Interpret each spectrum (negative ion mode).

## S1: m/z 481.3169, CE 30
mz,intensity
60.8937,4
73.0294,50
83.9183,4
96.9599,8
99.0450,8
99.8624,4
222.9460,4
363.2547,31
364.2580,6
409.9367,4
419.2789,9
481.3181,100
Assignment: Ion formula C27H45O7-; adduct and structure open. Likely class: Steroids and steroid derivatives. Eluted at 11.3 min.
Assigned peaks: 481.3181 precursor | 419.2789 C25H39O5- (C2H6O2 lost) | 363.2547 C22H35O4- | 99.0450 C5H7O2- | 73.0294 C3H5O2-

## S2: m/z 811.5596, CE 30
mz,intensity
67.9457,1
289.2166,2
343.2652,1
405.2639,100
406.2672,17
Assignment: Unassigned. Eluted at 11.3 min.

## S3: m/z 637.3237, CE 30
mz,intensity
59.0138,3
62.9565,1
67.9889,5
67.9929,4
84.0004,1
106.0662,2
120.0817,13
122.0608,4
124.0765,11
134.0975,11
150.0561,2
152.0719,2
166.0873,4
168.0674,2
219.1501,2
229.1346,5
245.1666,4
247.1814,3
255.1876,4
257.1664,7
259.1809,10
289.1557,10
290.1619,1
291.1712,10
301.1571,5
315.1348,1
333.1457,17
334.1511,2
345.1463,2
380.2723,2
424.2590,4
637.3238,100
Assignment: C34H45N4O8-; most likely C34H46N4O8 as [M-H]-. No structure assigned. Eluted at 11.3 min.
Assigned peaks: 637.3238 precursor | 424.2590 C25H34N3O3- | 380.2723 C26H36O2-• | 345.1463 C18H21N2O5- | 333.1457 C17H21N2O5- | 315.1348 C17H19N2O4- | 301.1571 C20H19N3-• | 291.1712 C16H23N2O3- | 289.1557 C16H21N2O3- | 259.1809 C16H23N2O- | 257.1664 C16H21N2O- | 247.1814 C15H23N2O- | 245.1666 C15H21N2O- | 229.1346 C14H17N2O- | 219.1501 C13H19N2O- | 168.0674 C8H10NO3- | 166.0873 C9H12NO2- | 152.0719 C8H10NO2- | 150.0561 C8H8NO2- | 134.0975 C9H12N- | 124.0765 C7H10NO- | 122.0608 C7H8NO- | 120.0817 C8H10N- | 106.0662 C7H8N- | 59.0138 C2H3O2-

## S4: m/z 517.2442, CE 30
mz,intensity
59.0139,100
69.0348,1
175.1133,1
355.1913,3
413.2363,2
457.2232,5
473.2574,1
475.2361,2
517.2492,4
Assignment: C28H37O9-; most likely C28H38O9 as [M-H]-. No structure assigned. Eluted at 11.3 min.
Assigned peaks: 517.2492 precursor | 457.2232 C26H33O7- (C2H4O2 lost) | 59.0139 C2H3O2-

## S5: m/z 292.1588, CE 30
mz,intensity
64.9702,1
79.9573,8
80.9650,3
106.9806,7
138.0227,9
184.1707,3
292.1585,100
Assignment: Ion formula C13H26NO4S-; adduct and structure open. Eluted at 11.3 min.
Assigned peaks: 292.1585 precursor | 184.1707 C11H22NO- | 138.0227 C3H8NO3S- | 106.9806 C2H3O3S- | 80.9650 HO3S- | 64.9702 HO2S-

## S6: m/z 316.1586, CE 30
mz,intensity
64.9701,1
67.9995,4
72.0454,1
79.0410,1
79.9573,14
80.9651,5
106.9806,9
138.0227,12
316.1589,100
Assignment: C15H26NO4S-; most likely C15H27NO4S as [M-H]-. No structure assigned. Eluted at 11.4 min.
Assigned peaks: 316.1589 precursor | 138.0227 C3H8NO3S- | 106.9806 C2H3O3S- | 80.9651 HO3S- | 72.0454 C3H6NO- | 64.9701 HO2S-

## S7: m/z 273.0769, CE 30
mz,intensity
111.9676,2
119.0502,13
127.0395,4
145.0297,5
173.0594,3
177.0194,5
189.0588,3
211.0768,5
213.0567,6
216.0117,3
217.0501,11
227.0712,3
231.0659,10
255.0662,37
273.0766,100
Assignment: Ion formula C15H13O5-; adduct and structure open. Eluted at 11.4 min.
Assigned peaks: 273.0766 precursor | 255.0662 C15H11O4- (H2O lost) | 231.0659 C13H11O4- (C2H2O lost) | 227.0712 C14H11O3- (CH2O2 lost) | 217.0501 C12H9O4- (C3H4O lost) | 211.0768 C14H11O2- (CH2O3 lost) | 177.0194 C9H5O4- (C6H8O lost) | 145.0297 C9H5O2- | 127.0395 C6H7O3- | 119.0502 C8H7O-

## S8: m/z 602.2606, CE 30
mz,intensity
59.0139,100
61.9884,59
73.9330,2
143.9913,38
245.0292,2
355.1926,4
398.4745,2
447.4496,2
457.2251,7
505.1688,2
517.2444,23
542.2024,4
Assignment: The ion is best explained as C31H40NO11-. Eluted at 11.4 min.
Assigned peaks: 542.2024 C28H32NO10- (C3H8O lost) | 517.2444 C28H37O9- (C3H3NO2 lost) | 59.0139 C2H3O2-

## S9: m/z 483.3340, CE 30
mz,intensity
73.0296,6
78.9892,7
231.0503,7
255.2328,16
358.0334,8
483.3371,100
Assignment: No confident match or formula. Eluted at 11.4 min.

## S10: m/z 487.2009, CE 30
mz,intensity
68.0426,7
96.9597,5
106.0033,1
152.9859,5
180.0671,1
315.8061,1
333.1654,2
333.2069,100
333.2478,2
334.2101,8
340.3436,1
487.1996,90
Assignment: C23H35O9S-; most likely C23H36O9S as [M-H]-. No structure assigned. Eluted at 11.4 min.
Assigned peaks: 487.1996 precursor | 333.2069 C20H29O4- | 152.9859 C3H5O5S- | 96.9597 HO4S-

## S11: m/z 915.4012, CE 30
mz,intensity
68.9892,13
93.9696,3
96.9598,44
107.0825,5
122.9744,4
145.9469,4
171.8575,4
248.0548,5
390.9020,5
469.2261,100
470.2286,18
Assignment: No annotation. Eluted at 11.4 min.

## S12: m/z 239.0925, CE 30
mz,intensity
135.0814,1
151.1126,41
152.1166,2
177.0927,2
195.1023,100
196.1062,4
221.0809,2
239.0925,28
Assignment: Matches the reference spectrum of CMPF. Formula C12H16O5, ion [M-H]-, structure CCCc1oc(CCC(=O)O)c(C(=O)O)c1C. (Lipids and lipid-like molecules > Fatty Acyls). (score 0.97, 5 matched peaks). Eluted at 11.4 min.
Assigned peaks: 239.0925 precursor | 221.0809 C12H13O4- (H2O lost) | 195.1023 C11H15O3- (CO2 lost) | 177.0927 C11H13O2- (CH2O3 lost) | 151.1126 C10H15O- (C2O4 lost) | 135.0814 C9H11O-

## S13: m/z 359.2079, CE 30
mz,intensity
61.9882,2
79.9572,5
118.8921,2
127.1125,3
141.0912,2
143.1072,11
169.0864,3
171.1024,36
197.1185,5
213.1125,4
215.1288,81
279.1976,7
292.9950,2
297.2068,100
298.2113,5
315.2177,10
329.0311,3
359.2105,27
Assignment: C18H31O7-; most likely C18H32O7 as [M-H]-. No structure assigned. Eluted at 11.6 min.
Assigned peaks: 359.2105 precursor | 315.2177 C17H31O5- (CO2 lost) | 297.2068 C17H29O4- (CH2O3 lost) | 215.1288 C11H19O4- | 197.1185 C11H17O3- | 171.1024 C9H15O3- | 143.1072 C8H15O2-

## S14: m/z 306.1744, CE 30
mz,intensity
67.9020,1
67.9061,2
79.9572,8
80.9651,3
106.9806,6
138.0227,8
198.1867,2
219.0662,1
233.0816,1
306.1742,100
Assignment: Ion formula C14H28NO4S-; adduct and structure open. Likely class: Fatty Acyls. Eluted at 11.7 min.
Assigned peaks: 306.1742 precursor | 198.1867 C12H24NO- | 138.0227 C3H8NO3S- | 106.9806 C2H3O3S- | 80.9651 HO3S-

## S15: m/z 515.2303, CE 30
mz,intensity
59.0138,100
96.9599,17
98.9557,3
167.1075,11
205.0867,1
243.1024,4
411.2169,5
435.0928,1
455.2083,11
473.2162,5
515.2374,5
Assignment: Ion formula C28H35O9-; adduct and structure open. Eluted at 11.7 min.
Assigned peaks: 473.2162 C26H33O8- (C2H2O lost) | 455.2083 C26H31O7- (C2H4O2 lost) | 411.2169 C25H31O5- | 167.1075 C10H15O2- | 59.0138 C2H3O2-

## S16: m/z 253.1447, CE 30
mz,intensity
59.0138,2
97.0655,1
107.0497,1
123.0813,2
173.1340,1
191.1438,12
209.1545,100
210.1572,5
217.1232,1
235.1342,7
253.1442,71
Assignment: C14H21O4-; most likely C14H22O4 as [M-H]-. No structure assigned. Eluted at 11.7 min.
Assigned peaks: 253.1442 precursor | 235.1342 C14H19O3- (H2O lost) | 209.1545 C13H21O2- (CO2 lost) | 191.1438 C13H19O- (CH2O3 lost)

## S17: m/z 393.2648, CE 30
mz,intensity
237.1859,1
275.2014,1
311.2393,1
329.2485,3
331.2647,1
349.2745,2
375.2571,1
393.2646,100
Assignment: Ion formula C23H37O5-; adduct and structure open. Likely class: Steroids and steroid derivatives. Eluted at 11.7 min.
Assigned peaks: 393.2646 precursor | 349.2745 C22H37O3- (CO2 lost) | 331.2647 C22H35O2- (CH2O3 lost) | 329.2485 C22H33O2- (CH2O2 + H2O lost) | 275.2014 C18H27O2- | 237.1859 C15H25O2-

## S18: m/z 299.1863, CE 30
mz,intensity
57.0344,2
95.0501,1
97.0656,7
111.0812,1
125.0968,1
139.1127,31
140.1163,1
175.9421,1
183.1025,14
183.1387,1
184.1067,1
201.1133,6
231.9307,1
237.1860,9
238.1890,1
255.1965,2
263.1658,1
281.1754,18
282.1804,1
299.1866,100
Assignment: C16H27O5-; most likely C16H28O5 as [M-H]-. No structure assigned. Likely class: Fatty Acyls. Eluted at 11.7 min.
Assigned peaks: 299.1866 precursor | 281.1754 C16H25O4- (H2O lost) | 263.1658 C16H23O3- (2 H2O lost) | 255.1965 C15H27O3- (CO2 lost) | 237.1860 C15H25O2- (CH2O3 lost) | 201.1133 C10H17O4- (C6H10O lost) | 183.1025 C10H15O3- | 139.1127 C9H15O- | 111.0812 C7H11O- | 97.0656 C6H9O- | 57.0344 C3H5O-

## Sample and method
Acquired on: Thermo Scientific Q Exactive Plus
MassIVE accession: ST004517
